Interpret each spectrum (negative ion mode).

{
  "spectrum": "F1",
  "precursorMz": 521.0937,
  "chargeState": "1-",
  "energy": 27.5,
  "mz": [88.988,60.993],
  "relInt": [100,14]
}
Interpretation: Ion formula probably C23H21O14-. (p = 0.52).
Peaks:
60.993 CHO3-
88.988 C2HO4-

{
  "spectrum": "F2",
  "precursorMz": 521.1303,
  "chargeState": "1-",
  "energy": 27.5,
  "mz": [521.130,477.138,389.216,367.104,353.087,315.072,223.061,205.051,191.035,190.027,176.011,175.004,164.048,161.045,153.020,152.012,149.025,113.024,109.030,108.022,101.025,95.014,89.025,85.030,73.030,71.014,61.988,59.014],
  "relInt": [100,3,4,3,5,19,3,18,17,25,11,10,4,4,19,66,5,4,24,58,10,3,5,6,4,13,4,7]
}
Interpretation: The ion is C24H25O13-. Likely class: Organooxygen compounds. (p = 1.00).
Peaks:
59.014 C2H3O2-
71.014 C3H3O2-
73.030 C3H5O2-
85.030 C4H5O2-
89.025 C3H5O3-
95.014 C5H3O2-
101.025 C4H5O3-
108.022 C6H4O2-•
109.030 C6H5O2-
113.024 C5H5O3-
149.025 C8H5O3-
152.012 C7H4O4-•
153.020 C7H5O4-
161.045 C6H9O5-
190.027 C10H6O4-•
191.035 C10H7O4-
205.051 C11H9O4-
223.061 C11H11O5-
315.072 C13H15O9-
367.104 C17H19O9-
521.130 C24H25O13- (precursor)

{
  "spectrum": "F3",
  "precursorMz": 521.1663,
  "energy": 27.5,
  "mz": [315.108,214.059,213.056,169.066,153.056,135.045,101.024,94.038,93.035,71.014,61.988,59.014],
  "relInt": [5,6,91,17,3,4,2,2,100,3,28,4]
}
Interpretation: Not annotated.

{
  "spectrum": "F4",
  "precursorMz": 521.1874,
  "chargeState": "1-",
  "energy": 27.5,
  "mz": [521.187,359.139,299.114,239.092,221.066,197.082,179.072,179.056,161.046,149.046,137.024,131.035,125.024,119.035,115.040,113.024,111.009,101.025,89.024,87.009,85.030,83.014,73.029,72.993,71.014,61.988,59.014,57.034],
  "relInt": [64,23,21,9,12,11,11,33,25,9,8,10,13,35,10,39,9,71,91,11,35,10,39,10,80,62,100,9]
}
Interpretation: The ion is C22H33O14-. (p = 1.00).
Peaks:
57.034 C3H5O-
59.014 C2H3O2-
71.014 C3H3O2-
72.993 C2HO3-
73.029 C3H5O2-
83.014 C4H3O2-
85.030 C4H5O2-
87.009 C3H3O3-
89.024 C3H5O3-
101.025 C4H5O3-
111.009 C5H3O3-
113.024 C5H5O3-
115.040 C5H7O3-
119.035 C4H7O4-
125.024 C6H5O3-
131.035 C5H7O4-
137.024 C7H5O3-
149.046 C5H9O5-
161.046 C6H9O5-
179.056 C6H11O6-
179.072 C10H11O3-
197.082 C10H13O4-
239.092 C12H15O5-
299.114 C14H19O7-
521.187 C22H33O14- (precursor)

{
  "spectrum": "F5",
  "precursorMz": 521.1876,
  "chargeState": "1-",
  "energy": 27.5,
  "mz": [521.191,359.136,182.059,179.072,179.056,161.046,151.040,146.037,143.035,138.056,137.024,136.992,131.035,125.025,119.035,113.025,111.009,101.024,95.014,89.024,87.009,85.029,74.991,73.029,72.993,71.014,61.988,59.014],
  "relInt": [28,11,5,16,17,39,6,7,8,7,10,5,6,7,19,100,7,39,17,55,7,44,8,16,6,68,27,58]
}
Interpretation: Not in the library, but it fragments like 3-[4-(beta-D-Glucopyranosyloxy)-3,5-dimethoxyphenyl]-2-propen-1-yl beta-D-glucopyranoside (COc1cc(C=CCOC2OC(CO)C(O)C(O)C2O)cc(OC)c1OC1OC(CO)C(O)C(O)C1O) offset by -12.0000 = -C. Likely C22H34O14, observed as [M-H]-. Treat the relationship as a lead only. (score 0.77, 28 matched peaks).
Peaks:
59.014 C2H3O2-
71.014 C3H3O2-
72.993 C2HO3-
73.029 C3H5O2-
85.029 C4H5O2-
87.009 C3H3O3-
89.024 C3H5O3-
95.014 C5H3O2-
101.024 C4H5O3-
111.009 C5H3O3-
113.025 C5H5O3-
119.035 C4H7O4-
125.025 C6H5O3-
131.035 C5H7O4-
143.035 C6H7O4-
161.046 C6H9O5-
179.072 C10H11O3-
521.191 C22H33O14- (precursor)

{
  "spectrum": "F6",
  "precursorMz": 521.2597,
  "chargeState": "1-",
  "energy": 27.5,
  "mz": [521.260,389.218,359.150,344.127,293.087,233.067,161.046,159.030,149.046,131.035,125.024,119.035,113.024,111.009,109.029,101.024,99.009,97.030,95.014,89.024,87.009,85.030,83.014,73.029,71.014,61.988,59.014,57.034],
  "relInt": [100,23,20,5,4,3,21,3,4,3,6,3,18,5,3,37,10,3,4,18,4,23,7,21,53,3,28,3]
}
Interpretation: C24H41O12-; most likely C24H42O12 as [M-H]-. No structure assigned. (p = 0.97).
Peaks:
57.034 C3H5O-
59.014 C2H3O2-
71.014 C3H3O2-
73.029 C3H5O2-
83.014 C4H3O2-
85.030 C4H5O2-
87.009 C3H3O3-
89.024 C3H5O3-
95.014 C5H3O2-
97.030 C5H5O2-
99.009 C4H3O3-
101.024 C4H5O3-
109.029 C6H5O2-
111.009 C5H3O3-
113.024 C5H5O3-
119.035 C4H7O4-
125.024 C6H5O3-
131.035 C5H7O4-
149.046 C5H9O5-
159.030 C6H7O5-
161.046 C6H9O5-
233.067 C9H13O7-
389.218 C19H33O8-
521.260 C24H41O12- (precursor)

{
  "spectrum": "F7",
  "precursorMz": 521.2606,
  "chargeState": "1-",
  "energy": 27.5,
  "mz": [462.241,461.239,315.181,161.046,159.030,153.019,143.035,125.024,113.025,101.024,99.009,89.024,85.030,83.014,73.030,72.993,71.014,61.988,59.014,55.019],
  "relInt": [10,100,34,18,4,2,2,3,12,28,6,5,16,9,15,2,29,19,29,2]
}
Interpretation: The ion is C24H41O12-. (p = 1.00).
Peaks:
59.014 C2H3O2-
71.014 C3H3O2-
73.030 C3H5O2-
83.014 C4H3O2-
85.030 C4H5O2-
89.024 C3H5O3-
99.009 C4H3O3-
101.024 C4H5O3-
113.025 C5H5O3-
161.046 C6H9O5-
315.181 C16H27O6-
461.239 C22H37O10-

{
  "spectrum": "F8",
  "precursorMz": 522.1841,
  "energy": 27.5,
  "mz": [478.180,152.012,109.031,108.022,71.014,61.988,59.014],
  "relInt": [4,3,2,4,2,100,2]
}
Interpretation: Unassigned.

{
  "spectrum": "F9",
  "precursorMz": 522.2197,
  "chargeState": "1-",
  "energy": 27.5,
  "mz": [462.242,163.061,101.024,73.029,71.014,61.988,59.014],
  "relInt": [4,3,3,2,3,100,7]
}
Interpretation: Level 4: C22H36NO13-.
Peaks:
59.014 C2H3O2-

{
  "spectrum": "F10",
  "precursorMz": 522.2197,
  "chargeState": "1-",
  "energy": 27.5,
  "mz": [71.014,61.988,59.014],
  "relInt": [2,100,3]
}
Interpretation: Level 4: C22H36NO13-.

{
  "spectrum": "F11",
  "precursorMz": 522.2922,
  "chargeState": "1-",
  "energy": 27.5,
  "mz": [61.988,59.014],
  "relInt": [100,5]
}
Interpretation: Formula only (level 4): ion C24H44NO11-; adduct uncertain.
Peaks:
59.014 C2H3O2-

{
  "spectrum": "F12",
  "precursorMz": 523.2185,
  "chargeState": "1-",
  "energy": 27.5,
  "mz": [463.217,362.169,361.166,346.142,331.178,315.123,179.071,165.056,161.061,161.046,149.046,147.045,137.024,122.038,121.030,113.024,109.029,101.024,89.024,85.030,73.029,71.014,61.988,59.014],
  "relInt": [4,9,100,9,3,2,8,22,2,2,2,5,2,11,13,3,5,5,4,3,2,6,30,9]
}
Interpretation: The ion is C26H35O11-. (p = 1.00).
Peaks:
59.014 C2H3O2-
71.014 C3H3O2-
89.024 C3H5O3-
101.024 C4H5O3-
109.029 C6H5O2-
121.030 C7H5O2-
122.038 C7H6O2-•
147.045 C9H7O2-
165.056 C9H9O3-
179.071 C10H11O3-
361.166 C20H25O6-

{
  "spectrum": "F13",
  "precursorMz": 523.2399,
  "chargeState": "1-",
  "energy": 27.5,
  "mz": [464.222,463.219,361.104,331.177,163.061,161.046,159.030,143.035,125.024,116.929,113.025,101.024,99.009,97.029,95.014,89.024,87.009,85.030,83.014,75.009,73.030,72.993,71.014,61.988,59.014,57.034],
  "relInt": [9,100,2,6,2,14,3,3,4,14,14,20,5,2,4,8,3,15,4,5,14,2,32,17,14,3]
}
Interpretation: Level 3: related to the [M+HCOO]- ion of a known compound, CC12CCC(C(OC3OC(COC4OCC(O)(CO)C4O)C(O)C(O)C3O)C1)C(C)(C)O2, with +CH2 (+14.0157 Da). So [M+HCOO]- of C22H38O11. Probably one more CH2 (methylated form or homolog); the site is not known. The formula is firmer than the structure. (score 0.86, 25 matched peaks).
Peaks:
57.034 C3H5O-
59.014 C2H3O2-
71.014 C3H3O2-
72.993 C2HO3-
73.030 C3H5O2-
75.009 C2H3O3-
83.014 C4H3O2-
85.030 C4H5O2-
87.009 C3H3O3-
89.024 C3H5O3-
95.014 C5H3O2-
97.029 C5H5O2-
99.009 C4H3O3-
101.024 C4H5O3-
113.025 C5H5O3-
125.024 C6H5O3-
143.035 C6H7O4-
159.030 C6H7O5-
161.046 C6H9O5-
331.177 C16H27O7-
463.219 C21H35O11-

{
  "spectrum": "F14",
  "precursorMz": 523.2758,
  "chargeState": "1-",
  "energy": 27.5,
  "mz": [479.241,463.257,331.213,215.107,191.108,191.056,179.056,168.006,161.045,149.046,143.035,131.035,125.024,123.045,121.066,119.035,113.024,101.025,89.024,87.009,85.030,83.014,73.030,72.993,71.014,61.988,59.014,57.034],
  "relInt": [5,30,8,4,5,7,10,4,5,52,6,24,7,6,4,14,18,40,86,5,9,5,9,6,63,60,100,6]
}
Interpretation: The ion is C24H43O12-. (p = 1.00).
Peaks:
57.034 C3H5O-
59.014 C2H3O2-
71.014 C3H3O2-
72.993 C2HO3-
73.030 C3H5O2-
83.014 C4H3O2-
85.030 C4H5O2-
87.009 C3H3O3-
89.024 C3H5O3-
101.025 C4H5O3-
113.024 C5H5O3-
119.035 C4H7O4-
121.066 C8H9O-
123.045 C7H7O2-
125.024 C6H5O3-
131.035 C5H7O4-
143.035 C6H7O4-
149.046 C5H9O5-
161.045 C6H9O5-
179.056 C6H11O6-
191.056 C7H11O6-
191.108 C12H15O2-
215.107 C14H15O2-
331.213 C17H31O6-
463.257 C22H39O10-

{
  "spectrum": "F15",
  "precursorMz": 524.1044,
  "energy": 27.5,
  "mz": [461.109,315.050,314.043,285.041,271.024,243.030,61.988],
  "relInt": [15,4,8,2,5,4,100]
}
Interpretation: No confident match or formula.

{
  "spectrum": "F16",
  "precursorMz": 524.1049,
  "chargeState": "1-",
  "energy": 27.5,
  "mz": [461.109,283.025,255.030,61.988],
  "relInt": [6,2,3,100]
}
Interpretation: Formula only (level 4): ion C22H22NO14-; adduct uncertain.

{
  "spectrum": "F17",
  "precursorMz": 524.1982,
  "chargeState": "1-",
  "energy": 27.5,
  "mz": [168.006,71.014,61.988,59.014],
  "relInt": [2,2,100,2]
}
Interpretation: Precursor ion composition C21H34NO14-; no structure assigned.

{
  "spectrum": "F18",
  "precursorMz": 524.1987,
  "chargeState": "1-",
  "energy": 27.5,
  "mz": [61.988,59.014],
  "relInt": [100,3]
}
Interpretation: The ion is best explained as C21H34NO14-.

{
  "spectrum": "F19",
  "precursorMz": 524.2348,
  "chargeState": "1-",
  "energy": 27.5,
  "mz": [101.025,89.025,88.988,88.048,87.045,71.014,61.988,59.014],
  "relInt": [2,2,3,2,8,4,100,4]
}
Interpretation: The ion is best explained as C22H38NO13-.
Peaks:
87.045 C4H7O2-

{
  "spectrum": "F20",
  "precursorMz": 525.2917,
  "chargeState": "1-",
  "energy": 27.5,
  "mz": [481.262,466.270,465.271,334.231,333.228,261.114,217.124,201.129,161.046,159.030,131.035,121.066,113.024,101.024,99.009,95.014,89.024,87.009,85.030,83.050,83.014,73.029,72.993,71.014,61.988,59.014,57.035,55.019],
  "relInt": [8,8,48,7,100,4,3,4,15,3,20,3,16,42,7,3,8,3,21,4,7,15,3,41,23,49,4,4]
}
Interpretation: The ion is C24H45O12-. (p = 0.97).
Peaks:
55.019 C3H3O-
59.014 C2H3O2-
71.014 C3H3O2-
73.029 C3H5O2-
83.014 C4H3O2-
83.050 C5H7O-
85.030 C4H5O2-
89.024 C3H5O3-
99.009 C4H3O3-
101.024 C4H5O3-
113.024 C5H5O3-
131.035 C5H7O4-
161.046 C6H9O5-
201.129 C14H17O-
333.228 C17H33O6-
465.271 C22H41O10-

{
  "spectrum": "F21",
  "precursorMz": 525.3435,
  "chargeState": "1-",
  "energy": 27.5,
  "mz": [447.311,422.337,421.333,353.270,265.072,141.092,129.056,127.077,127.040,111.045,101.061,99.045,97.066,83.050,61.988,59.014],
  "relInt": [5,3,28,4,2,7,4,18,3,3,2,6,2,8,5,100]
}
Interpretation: Ion formula probably C29H49O8-. (p = 0.58).
Peaks:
59.014 C2H3O2-
83.050 C5H7O-
99.045 C5H7O2-
127.077 C7H11O2-
141.092 C8H13O2-
353.270 C21H37O4-
421.333 C26H45O4-

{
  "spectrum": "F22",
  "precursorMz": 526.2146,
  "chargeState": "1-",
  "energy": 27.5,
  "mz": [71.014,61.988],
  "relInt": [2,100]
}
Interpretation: Precursor ion composition C21H36NO14-; no structure assigned.

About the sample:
Study organism: Laurus nobilis
MS platform: Q Exactive
Study: Reference metabolome of Laurus nobilis, several tissues, redundant spectra removed
